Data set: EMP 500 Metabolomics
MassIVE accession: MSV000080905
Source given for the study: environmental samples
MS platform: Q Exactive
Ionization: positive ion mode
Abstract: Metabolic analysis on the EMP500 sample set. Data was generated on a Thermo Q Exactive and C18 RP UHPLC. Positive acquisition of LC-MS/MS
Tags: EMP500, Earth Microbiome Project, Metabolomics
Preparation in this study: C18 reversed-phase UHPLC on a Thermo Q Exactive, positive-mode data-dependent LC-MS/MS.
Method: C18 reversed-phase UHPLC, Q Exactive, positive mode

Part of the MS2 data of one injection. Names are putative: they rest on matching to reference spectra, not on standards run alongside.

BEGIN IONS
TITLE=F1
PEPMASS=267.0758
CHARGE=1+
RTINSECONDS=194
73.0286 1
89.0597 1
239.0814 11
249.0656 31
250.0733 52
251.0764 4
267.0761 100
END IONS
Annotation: C15H11N2O3+; most likely C15H10N2O3 as [M+H]+. No structure assigned. (p = 0.97).
Ranked candidates for C15H10N2O3 [M+H]+: 4% COc1ccc2c3cc[n+]([O-])c4ccc(=O)n(c2c1)c34 | 4% 2,12-dihydroxybenzimidazolo[2,1-a]isoquinolin-3-one, O=c1cc2ccn3c4ccccc4n(O)c3c-2cc1O | 3% [O-][n+]1c2c(O)cccc2cc2c1c1ccccc1n2O (in silico) | 89% something else
Peak assignments: 239.0814: C14H11N2O2+ (CO lost) | 249.0656: C15H9N2O2+ (H2O lost) | 250.0733: C15H10N2O2+• | 267.0761: C15H11N2O3+ (precursor)

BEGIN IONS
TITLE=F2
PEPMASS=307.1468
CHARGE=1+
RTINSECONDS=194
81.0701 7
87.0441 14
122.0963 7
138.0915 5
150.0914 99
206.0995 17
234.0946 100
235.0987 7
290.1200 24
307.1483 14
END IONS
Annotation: C16H23N2O2S+; most likely C16H22N2O2S as [M+H]+. No structure assigned. (p = 0.78).
Peak assignments: 81.0701: C6H9+ | 87.0441: C4H7O2+ | 122.0963: C8H12N+ | 138.0915: C8H12NO+ | 150.0914: C9H12NO+ | 206.0995: C12H16NS+ | 234.0946: C13H16NOS+ (C3H7NO lost) | 290.1200: C16H20NO2S+ (NH3 lost) | 307.1483: C16H23N2O2S+ (precursor)

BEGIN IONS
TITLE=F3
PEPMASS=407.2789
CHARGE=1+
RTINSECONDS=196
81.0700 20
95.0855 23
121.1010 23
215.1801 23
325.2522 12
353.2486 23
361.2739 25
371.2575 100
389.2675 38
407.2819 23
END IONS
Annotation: C24H39O5+; most likely C24H38O5 as [M+H]+. No structure assigned. (p = 0.78).
Peak assignments: 81.0700: C6H9+ | 95.0855: C7H11+ | 121.1010: C9H13+ | 215.1801: C16H23+ | 325.2522: C23H33O+ (CH6O4 lost) | 353.2486: C24H33O2+ (3 H2O lost) | 361.2739: C23H37O3+ (CH2O2 lost) | 371.2575: C24H35O3+ (2 H2O lost) | 389.2675: C24H37O4+ (H2O lost) | 407.2819: C24H39O5+ (precursor)

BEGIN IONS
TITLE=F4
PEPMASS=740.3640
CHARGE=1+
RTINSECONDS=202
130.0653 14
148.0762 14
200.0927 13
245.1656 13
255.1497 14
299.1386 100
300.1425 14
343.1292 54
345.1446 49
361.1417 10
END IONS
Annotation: No confident match or formula.

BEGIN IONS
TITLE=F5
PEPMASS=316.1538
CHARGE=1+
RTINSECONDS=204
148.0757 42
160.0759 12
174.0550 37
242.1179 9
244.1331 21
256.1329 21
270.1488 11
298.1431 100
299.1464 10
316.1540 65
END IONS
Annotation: C18H22NO4+; most likely C18H21NO4 as [M+H]+. No structure assigned. (p = 0.93).
Peak assignments: 148.0757: C9H10NO+ | 160.0759: C10H10NO+ | 174.0550: C10H8NO2+ | 242.1179: C15H16NO2+ (C3H6O2 lost) | 244.1331: C15H18NO2+ (C3H4O2 lost) | 256.1329: C16H18NO2+ (C2H4O2 lost) | 270.1488: C17H20NO2+ (CH2O2 lost) | 298.1431: C18H20NO3+ (H2O lost) | 316.1540: C18H22NO4+ (precursor)

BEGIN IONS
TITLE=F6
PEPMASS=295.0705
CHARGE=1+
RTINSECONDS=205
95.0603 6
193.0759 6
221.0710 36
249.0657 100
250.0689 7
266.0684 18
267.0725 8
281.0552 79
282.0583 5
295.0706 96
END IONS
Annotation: The ion is C16H11N2O4+. (p = 0.99).
Peak assignments: 193.0759: C13H9N2+ | 221.0710: C14H9N2O+ (C2H2O3 lost) | 249.0657: C15H9N2O2+ (CH2O2 lost) | 266.0684: C15H10N2O3+• | 281.0552: C15H9N2O4+ (CH2 lost) | 295.0706: C16H11N2O4+ (precursor)

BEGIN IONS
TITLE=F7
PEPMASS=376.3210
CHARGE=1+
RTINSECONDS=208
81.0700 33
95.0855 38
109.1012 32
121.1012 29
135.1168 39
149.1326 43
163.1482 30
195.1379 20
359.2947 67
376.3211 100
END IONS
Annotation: The ion is C24H42NO2+. Likely class: Steroids and steroid derivatives. (p = 1.00).
Peak assignments: 81.0700: C6H9+ | 95.0855: C7H11+ | 109.1012: C8H13+ | 121.1012: C9H13+ | 135.1168: C10H15+ | 149.1326: C11H17+ | 163.1482: C12H19+ | 195.1379: C12H19O2+ | 359.2947: C24H39O2+ (NH3 lost) | 376.3211: C24H42NO2+ (precursor)

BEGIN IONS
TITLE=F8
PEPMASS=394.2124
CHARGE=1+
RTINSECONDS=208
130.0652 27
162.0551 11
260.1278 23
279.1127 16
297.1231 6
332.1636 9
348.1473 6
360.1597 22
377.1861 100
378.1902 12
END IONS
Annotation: C23H28N3O3+; most likely C23H27N3O3 as [M+H]+. No structure assigned. (p = 0.78).
Peak assignments: 130.0652: C9H8N+ | 162.0551: C9H8NO2+ | 260.1278: C15H18NO3+ | 279.1127: C17H15N2O2+ | 297.1231: C17H17N2O3+ (C6H11N lost) | 332.1636: C22H22NO2+ (CH6N2O lost) | 377.1861: C23H25N2O3+ (NH3 lost)

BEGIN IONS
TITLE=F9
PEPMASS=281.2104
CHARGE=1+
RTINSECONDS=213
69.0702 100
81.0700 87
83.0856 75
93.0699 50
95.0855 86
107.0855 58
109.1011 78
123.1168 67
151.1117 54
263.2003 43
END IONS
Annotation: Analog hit: 8-hydroxy-8-(3-octyloxiran-2-yl)octanoic acid | CCCCCCCCC1OC1C(O)CCCCCCC(=O)O | [M+H-H2O]+ | delta -16.0313 | -CH4. That gives C17H29O3+. The link is tentative.
Peak assignments: 69.0702: C5H9+ | 81.0700: C6H9+ | 83.0856: C6H11+ | 93.0699: C7H9+ | 95.0855: C7H11+ | 107.0855: C8H11+ | 109.1011: C8H13+ | 123.1168: C9H15+ | 263.2003: C17H27O2+ (H2O lost)

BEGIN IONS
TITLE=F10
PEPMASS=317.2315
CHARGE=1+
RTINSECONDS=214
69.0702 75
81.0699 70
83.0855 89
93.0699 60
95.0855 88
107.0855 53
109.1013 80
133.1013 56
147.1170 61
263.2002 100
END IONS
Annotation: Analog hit: Acaranoic acid | CCCCCCCCCCC1CC(C(=O)O)C(C)C(=O)O1 | [M+H]+ | delta +18.0106 | +H2O. That gives C17H33O5+. The formula is firmer than the structure.
Peak assignments: 69.0702: C5H9+ | 81.0699: C6H9+ | 83.0855: C6H11+ | 93.0699: C7H9+ | 95.0855: C7H11+ | 107.0855: C8H11+ | 109.1013: C8H13+ | 133.1013: C10H13+ | 147.1170: C11H15+ | 263.2002: C17H27O2+ (3 H2O lost)

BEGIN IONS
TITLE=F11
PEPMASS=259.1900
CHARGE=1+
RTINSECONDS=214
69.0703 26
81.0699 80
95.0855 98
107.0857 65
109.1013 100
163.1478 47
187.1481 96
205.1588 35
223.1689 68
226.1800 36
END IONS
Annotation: C14H27O4+; most likely C14H26O4 as [M+H]+. No structure assigned. (p = 0.95).
Peak assignments: 69.0703: C5H9+ | 81.0699: C6H9+ | 95.0855: C7H11+ | 107.0857: C8H11+ | 109.1013: C8H13+ | 163.1478: C12H19+ (C2H8O4 lost) | 187.1481: C14H19+ (H8O4 lost) | 205.1588: C14H21O+ (3 H2O lost) | 223.1689: C14H23O2+ (2 H2O lost)

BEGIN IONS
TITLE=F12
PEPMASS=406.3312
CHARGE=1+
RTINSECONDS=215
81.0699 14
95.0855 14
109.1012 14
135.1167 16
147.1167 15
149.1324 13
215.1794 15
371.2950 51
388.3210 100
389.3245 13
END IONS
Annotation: Level 3: related to the [M+H]+ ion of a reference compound, CC(CCC(=O)O)C1CCC2C3C(O)CC4CC(NN)CCC4(C)C3CCC12C, with +CH -N (-0.9952 Da). Ion C25H44NO3+, neutral C25H43NO3. The link is tentative.
Peak assignments: 81.0699: C6H9+ | 95.0855: C7H11+ | 109.1012: C8H13+ | 135.1167: C10H15+ | 147.1167: C11H15+ | 149.1324: C11H17+ | 215.1794: C16H23+ | 371.2950: C25H39O2+ (H2O + NH3 lost) | 388.3210: C25H42NO2+ (H2O lost)

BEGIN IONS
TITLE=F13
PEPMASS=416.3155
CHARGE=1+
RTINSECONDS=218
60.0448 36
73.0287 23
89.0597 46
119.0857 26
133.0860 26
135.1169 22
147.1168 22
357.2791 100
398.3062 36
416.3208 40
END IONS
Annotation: The ion is C26H42NO3+. (p = 0.99).
Peak assignments: 60.0448: C2H6NO+ | 73.0287: C3H5O2+ | 119.0857: C9H11+ | 135.1169: C10H15+ | 147.1168: C11H15+ | 357.2791: C24H37O2+ (C2H5NO lost) | 398.3062: C26H40NO2+ (H2O lost) | 416.3208: C26H42NO3+ (precursor)

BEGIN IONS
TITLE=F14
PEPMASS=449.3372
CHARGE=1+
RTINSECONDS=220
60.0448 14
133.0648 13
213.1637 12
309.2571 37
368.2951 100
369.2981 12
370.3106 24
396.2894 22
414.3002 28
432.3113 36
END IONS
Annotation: The ion is C26H45N2O4+. (p = 0.94).
Peak assignments: 60.0448: C2H6NO+ | 133.0648: C9H9O+ | 213.1637: C16H21+ | 309.2571: C23H33+ | 368.2951: C25H38NO+ (CH7NO3 lost) | 370.3106: C25H40NO+ (CH5NO3 lost) | 396.2894: C26H38NO2+ (2 H2O + NH3 lost) | 414.3002: C26H40NO3+ (H2O + NH3 lost) | 432.3113: C26H42NO4+ (NH3 lost)

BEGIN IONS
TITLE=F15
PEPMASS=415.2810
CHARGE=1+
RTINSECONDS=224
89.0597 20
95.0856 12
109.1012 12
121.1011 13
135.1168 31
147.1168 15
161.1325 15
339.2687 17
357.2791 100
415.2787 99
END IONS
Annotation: C24H40O4, [M+Na]+: Deoxycholic acid or an isomer (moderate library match). CC(CCC(=O)O)C1CCC2C3CCC4CC(O)CCC4(C)C3CC(O)C12C The isomer CC(CCC(=O)O)C1CCC2C3CCC4C(O)C(O)CCC4(C)C3CCC12C fits about as well.
Peak assignments: 95.0856: C7H11+ | 109.1012: C8H13+ | 121.1011: C9H13+ | 135.1168: C10H15+ | 147.1168: C11H15+ | 161.1325: C12H17+ | 339.2687: C24H35O+ (H5NaO3 lost) | 357.2791: C24H37O2+ (H3NaO2 lost) | 415.2787: C24H40NaO4+ (precursor)

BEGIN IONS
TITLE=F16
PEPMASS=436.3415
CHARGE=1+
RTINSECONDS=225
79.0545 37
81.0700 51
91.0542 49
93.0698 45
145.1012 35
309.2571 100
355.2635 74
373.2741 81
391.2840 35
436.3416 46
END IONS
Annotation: The ion is C26H46NO4+. Likely class: Steroids and steroid derivatives. (p = 0.91).
Peak assignments: 79.0545: C6H7+ | 81.0700: C6H9+ | 91.0542: C7H7+ | 93.0698: C7H9+ | 145.1012: C11H13+ | 309.2571: C23H33+ | 355.2635: C24H35O2+ (C2H11NO2 lost) | 373.2741: C24H37O3+ (C2H9NO lost) | 391.2840: C24H39O4+ (C2H7N lost) | 436.3416: C26H46NO4+ (precursor)

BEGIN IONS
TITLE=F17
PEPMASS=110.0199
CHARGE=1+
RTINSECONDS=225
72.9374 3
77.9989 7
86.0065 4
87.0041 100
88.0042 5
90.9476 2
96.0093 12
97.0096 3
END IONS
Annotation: No annotation.

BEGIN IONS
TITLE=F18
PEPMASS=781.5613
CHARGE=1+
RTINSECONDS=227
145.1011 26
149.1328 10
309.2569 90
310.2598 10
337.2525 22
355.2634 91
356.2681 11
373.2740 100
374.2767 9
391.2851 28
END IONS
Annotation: The ion is C48H77O8+. Likely class: Steroids and steroid derivatives. (p = 1.00).
Peak assignments: 145.1011: C11H13+ | 149.1328: C11H17+ | 309.2569: C23H33+ | 337.2525: C24H33O+ | 355.2634: C24H35O2+ | 373.2740: C24H37O3+ | 391.2851: C24H39O4+

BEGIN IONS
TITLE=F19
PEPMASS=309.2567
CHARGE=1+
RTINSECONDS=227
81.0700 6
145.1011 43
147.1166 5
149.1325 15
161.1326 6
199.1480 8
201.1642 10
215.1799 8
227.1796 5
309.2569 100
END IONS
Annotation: The ion is C23H33+. Possibly formed in the source. (p = 0.96).
Peak assignments: 81.0700: C6H9+ | 145.1011: C11H13+ | 147.1166: C11H15+ | 149.1325: C11H17+ | 161.1326: C12H17+ | 199.1480: C15H19+ | 201.1642: C15H21+ | 215.1799: C16H23+ (C7H10 lost) | 227.1796: C17H23+ (C6H10 lost) | 309.2569: C23H33+ (precursor)

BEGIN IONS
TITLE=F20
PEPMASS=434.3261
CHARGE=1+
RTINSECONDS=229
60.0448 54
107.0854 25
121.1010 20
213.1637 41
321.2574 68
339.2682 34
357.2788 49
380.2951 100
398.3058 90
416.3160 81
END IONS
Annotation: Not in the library, but it fragments like Ser-DCA (CC(CCC(=O)NC(CO)C(=O)O)C1CCC2C3CCC4CC(O)CCC4(C)C3CC(O)C12C) offset by -46.0055 = -CH2O2. Formula C26H43NO4, [M+H]+. Treat the relationship as a lead only.
Peak assignments: 60.0448: C2H6NO+ | 107.0854: C8H11+ | 121.1010: C9H13+ | 213.1637: C16H21+ | 321.2574: C24H33+ | 339.2682: C24H35O+ (C2H9NO3 lost) | 380.2951: C26H38NO+ (3 H2O lost) | 398.3058: C26H40NO2+ (2 H2O lost) | 416.3160: C26H42NO3+ (H2O lost)

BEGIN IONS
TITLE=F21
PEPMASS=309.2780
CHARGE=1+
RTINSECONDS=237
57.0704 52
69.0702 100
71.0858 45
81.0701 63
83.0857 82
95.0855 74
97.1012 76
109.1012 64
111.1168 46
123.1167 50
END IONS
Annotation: Level 3: related to FA 16:1, with +C4H6 (+54.0470 Da). Likely C20H36O2, observed as [M+H]+. Treat the relationship as a lead only.
Peak assignments: 57.0704: C4H9+ | 69.0702: C5H9+ | 71.0858: C5H11+ | 81.0701: C6H9+ | 83.0857: C6H11+ | 95.0855: C7H11+ | 97.1012: C7H13+ | 109.1012: C8H13+ | 111.1168: C8H15+ | 123.1167: C9H15+

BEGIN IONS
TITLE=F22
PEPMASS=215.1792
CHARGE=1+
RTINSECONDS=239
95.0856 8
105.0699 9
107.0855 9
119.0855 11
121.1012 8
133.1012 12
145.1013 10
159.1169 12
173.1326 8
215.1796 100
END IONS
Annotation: The ion is C16H23+. (p = 1.00).
Peak assignments: 95.0856: C7H11+ | 105.0699: C8H9+ | 107.0855: C8H11+ | 119.0855: C9H11+ (C7H12 lost) | 121.1012: C9H13+ (C7H10 lost) | 133.1012: C10H13+ (C6H10 lost) | 145.1013: C11H13+ (C5H10 lost) | 159.1169: C12H15+ (C4H8 lost) | 173.1326: C13H17+ (C3H6 lost) | 215.1796: C16H23+ (precursor)

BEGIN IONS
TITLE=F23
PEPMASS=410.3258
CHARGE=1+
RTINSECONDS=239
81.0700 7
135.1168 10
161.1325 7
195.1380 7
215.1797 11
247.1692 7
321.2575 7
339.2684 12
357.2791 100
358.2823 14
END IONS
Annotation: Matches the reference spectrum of Deoxycholic acid. Formula C24H40O4, ion [M+NH4]+, structure CC(CCC(=O)O)C1CCC2C3CCC4CC(O)CCC4(C)C3CC(O)C12C. The spectrum does not separate it from ChenoDeoxyCholic acid (CC(CCC(=O)O)C1CCC2C3C(O)CC4CC(O)CCC4(C)C3CCC12C).
Peak assignments: 81.0700: C6H9+ | 135.1168: C10H15+ | 161.1325: C12H17+ | 195.1380: C12H19O2+ | 215.1797: C16H23+ | 321.2575: C24H33+ (H11NO4 lost) | 339.2684: C24H35O+ (H9NO3 lost) | 357.2791: C24H37O2+ (2 H2O + NH3 lost)

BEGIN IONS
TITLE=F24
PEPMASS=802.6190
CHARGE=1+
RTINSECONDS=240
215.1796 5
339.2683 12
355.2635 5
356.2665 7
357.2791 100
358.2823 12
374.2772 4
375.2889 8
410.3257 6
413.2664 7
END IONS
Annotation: The ion is C48H84NO8+. Another ion of the same compound would help confirm this. (p = 0.98).
Peak assignments: 215.1796: C16H23+ | 339.2683: C24H35O+ | 355.2635: C24H35O2+ | 357.2791: C24H37O2+ | 375.2889: C24H39O3+ | 410.3257: C24H44NO4+

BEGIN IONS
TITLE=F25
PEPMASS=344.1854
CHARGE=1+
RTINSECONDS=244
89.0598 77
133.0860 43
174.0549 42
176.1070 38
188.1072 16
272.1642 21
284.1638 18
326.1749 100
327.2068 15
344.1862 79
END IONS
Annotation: The ion is C20H26NO4+. (p = 1.00).
Peak assignments: 174.0549: C10H8NO2+ | 176.1070: C11H14NO+ | 188.1072: C12H14NO+ | 272.1642: C17H22NO2+ (C3H4O2 lost) | 284.1638: C18H22NO2+ (C2H4O2 lost) | 326.1749: C20H24NO3+ (H2O lost) | 344.1862: C20H26NO4+ (precursor)

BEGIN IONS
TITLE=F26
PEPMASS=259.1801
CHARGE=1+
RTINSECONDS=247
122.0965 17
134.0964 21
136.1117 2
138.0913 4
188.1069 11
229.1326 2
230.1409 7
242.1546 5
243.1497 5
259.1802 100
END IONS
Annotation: The ion is C16H23N2O+. (p = 0.95).
Ranked candidates for C16H22N2O [M+H]+: 11% CCC1=C(C)C(=O)NC1=Cc1[nH]c(C)c(CC)c1C | 89% something else
Peak assignments: 122.0965: C8H12N+ | 134.0964: C9H12N+ | 136.1117: C9H14N+ | 138.0913: C8H12NO+ | 188.1069: C12H14NO+ (C4H9N lost) | 229.1326: C14H17N2O+ (C2H6 lost) | 230.1409: C14H18N2O+• | 242.1546: C16H20NO+ (NH3 lost) | 243.1497: C15H19N2O+ (CH4 lost) | 259.1802: C16H23N2O+ (precursor)

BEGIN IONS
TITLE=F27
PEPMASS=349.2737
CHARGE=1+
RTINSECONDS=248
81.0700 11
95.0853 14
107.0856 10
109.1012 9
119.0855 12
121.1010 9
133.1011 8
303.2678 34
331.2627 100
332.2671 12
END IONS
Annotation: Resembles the [M+H-2H2O]+ spectrum of FA 18:2;O3 (m/z 293.2111); the precursor differs by +C4H8. That gives C22H37O3+. Treat the relationship as a lead only.
Peak assignments: 81.0700: C6H9+ | 95.0853: C7H11+ | 107.0856: C8H11+ | 109.1012: C8H13+ | 119.0855: C9H11+ | 121.1010: C9H13+ | 133.1011: C10H13+ | 303.2678: C21H35O+ (CH2O2 lost) | 331.2627: C22H35O2+ (H2O lost)

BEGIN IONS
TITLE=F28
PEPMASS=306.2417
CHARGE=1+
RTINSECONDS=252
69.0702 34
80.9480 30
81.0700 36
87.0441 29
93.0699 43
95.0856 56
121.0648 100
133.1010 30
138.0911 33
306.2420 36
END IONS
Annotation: C19H31NO2, [M+H]+: CCCCCCCCCCC(=O)NCCc1ccc(O)cc1 or an isomer (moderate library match). The spectrum does not place double bonds or branches.
Peak assignments: 69.0702: C5H9+ | 81.0700: C6H9+ | 93.0699: C7H9+ | 95.0856: C7H11+ | 121.0648: C8H9O+ | 133.1010: C10H13+ | 138.0911: C8H12NO+ | 306.2420: C19H32NO2+ (precursor)

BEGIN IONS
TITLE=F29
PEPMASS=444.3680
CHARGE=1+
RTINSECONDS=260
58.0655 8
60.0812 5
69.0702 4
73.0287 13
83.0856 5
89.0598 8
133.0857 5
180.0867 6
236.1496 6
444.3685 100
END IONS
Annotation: The ion is C25H50NO5+. (p = 0.96).
Peak assignments: 58.0655: C3H8N+ | 60.0812: C3H10N+ | 69.0702: C5H9+ | 73.0287: C3H5O2+ | 83.0856: C6H11+ | 180.0867: C6H14NO5+ | 236.1496: C10H22NO5+ | 444.3685: C25H50NO5+ (precursor)

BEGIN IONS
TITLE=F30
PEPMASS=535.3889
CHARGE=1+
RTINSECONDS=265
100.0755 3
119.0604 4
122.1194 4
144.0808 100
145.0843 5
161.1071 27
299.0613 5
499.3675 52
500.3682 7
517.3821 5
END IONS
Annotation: C34H51N2O3+; most likely C34H50N2O3 as [M+H]+. No structure assigned. (p = 0.98).
Ranked candidates for C34H50N2O3 [M+H]+: 11% CC(CCC(=O)NCCc1c[nH]c2ccccc12)C1CCC2C3C(O)CC4CC(O)CCC4(C)C3CCC12C | 9% CC(CCC(=O)NCCc1c[nH]c2ccccc12)C1CCC2C3CC(O)C4CC(O)CCC4(C)C3CCC12C (in silico) | 3% Deoxycholyl tryptamine, CC(CCC(=O)NCCc1c[nH]c2ccccc12)C1CCC2C3CCC4CC(O)CCC4(C)C3CC(O)C12C | 77% something else
Peak assignments: 144.0808: C10H10N+ | 161.1071: C10H13N2+ | 499.3675: C34H47N2O+ (2 H2O lost)

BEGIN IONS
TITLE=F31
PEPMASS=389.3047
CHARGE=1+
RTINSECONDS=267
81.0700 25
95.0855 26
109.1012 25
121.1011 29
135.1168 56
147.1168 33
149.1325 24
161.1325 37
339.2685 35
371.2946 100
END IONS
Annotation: The ion is C25H41O3+. Likely class: Steroids and steroid derivatives. (p = 1.00).
Ranked candidates for C25H42O4 [M+H-H2O]+: 23% Methyl Deoxycholate, COC(=O)CCC(C)C1CCC2C3CCC4CC(O)CCC4(C)C3CC(O)C12C | 3% COC1CCC2(C)C(CCC3C2CC(O)C2(C)C(C(C)CCC(=O)O)CCC32)C1 | 74% something else
Peak assignments: 81.0700: C6H9+ | 95.0855: C7H11+ | 109.1012: C8H13+ | 121.1011: C9H13+ | 135.1168: C10H15+ | 147.1168: C11H15+ | 149.1325: C11H17+ | 161.1325: C12H17+ | 339.2685: C24H35O+ (CH6O2 lost) | 371.2946: C25H39O2+ (H2O lost)

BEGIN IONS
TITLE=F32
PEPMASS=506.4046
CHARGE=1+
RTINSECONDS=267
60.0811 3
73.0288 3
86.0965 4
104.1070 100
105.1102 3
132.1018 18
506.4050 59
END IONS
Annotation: Formula only (level 4): ion C27H56NO7+; adduct uncertain.

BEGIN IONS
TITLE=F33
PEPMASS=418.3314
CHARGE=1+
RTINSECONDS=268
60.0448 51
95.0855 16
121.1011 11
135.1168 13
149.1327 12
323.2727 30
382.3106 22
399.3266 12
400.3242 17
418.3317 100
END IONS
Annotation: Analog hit: Lithocholyl Ethanolamine | CC(CCC(=O)NCCO)C1CCC2C3CCC4CC(O)CCC4(C)C3CCC12C | [M+H]+ | delta -2.0157 | -H2. Ion C26H44NO3+, neutral C26H43NO3. Most simply two fewer hydrogens (one more ring or double bond), position undetermined. The link is tentative.
Peak assignments: 60.0448: C2H6NO+ | 95.0855: C7H11+ | 121.1011: C9H13+ | 135.1168: C10H15+ | 149.1327: C11H17+ | 323.2727: C24H35+ (C2H9NO3 lost) | 418.3317: C26H44NO3+ (precursor)

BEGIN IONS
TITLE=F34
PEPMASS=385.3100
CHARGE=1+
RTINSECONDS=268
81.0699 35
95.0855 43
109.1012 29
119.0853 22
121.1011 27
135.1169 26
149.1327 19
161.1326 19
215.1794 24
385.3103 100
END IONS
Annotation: The ion is C26H41O2+. Likely class: Steroids and steroid derivatives. (p = 1.00).
Peak assignments: 81.0699: C6H9+ | 95.0855: C7H11+ | 109.1012: C8H13+ | 119.0853: C9H11+ | 121.1011: C9H13+ | 135.1169: C10H15+ | 149.1327: C11H17+ | 161.1326: C12H17+ | 215.1794: C16H23+ | 385.3103: C26H41O2+ (precursor)

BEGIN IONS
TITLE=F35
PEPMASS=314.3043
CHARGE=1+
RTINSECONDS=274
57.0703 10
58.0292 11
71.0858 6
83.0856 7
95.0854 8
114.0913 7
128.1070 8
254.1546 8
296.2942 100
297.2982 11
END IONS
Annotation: The ion is C19H40NO2+. (p = 1.00).
Peak assignments: 57.0703: C4H9+ | 58.0292: C2H4NO+ | 71.0858: C5H11+ | 83.0856: C6H11+ | 95.0854: C7H11+ | 114.0913: C6H12NO+ | 128.1070: C7H14NO+ | 296.2942: C19H38NO+ (H2O lost)

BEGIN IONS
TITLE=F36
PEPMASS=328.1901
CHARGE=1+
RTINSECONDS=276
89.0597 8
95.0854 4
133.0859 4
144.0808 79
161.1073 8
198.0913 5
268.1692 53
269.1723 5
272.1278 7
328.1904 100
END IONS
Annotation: The ion is C20H26NO3+. (p = 1.00).
Peak assignments: 95.0854: C7H11+ | 144.0808: C10H10N+ | 198.0913: C13H12NO+ | 268.1692: C18H22NO+ (C2H4O2 lost) | 272.1278: C16H18NO3+ (C4H8 lost) | 328.1904: C20H26NO3+ (precursor)

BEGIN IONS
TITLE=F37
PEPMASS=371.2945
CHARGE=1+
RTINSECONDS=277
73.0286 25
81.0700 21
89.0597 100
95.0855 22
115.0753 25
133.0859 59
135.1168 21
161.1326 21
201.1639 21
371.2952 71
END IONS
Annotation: The ion is C25H39O2+. Likely class: Steroids and steroid derivatives. (p = 1.00).
Peak assignments: 73.0286: C3H5O2+ | 81.0700: C6H9+ | 95.0855: C7H11+ | 115.0753: C6H11O2+ | 135.1168: C10H15+ | 161.1326: C12H17+ | 201.1639: C15H21+ | 371.2952: C25H39O2+ (precursor)

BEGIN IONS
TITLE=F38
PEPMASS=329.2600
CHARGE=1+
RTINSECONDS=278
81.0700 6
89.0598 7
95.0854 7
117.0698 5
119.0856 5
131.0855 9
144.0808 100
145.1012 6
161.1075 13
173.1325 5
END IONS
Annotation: Best ion formula, uncertain: C21H33N2O+. (p = 0.77).
Peak assignments: 81.0700: C6H9+ | 95.0854: C7H11+ | 117.0698: C9H9+ | 119.0856: C9H11+ | 131.0855: C10H11+ | 144.0808: C10H10N+ | 145.1012: C11H13+ | 161.1075: C10H13N2+ | 173.1325: C13H17+
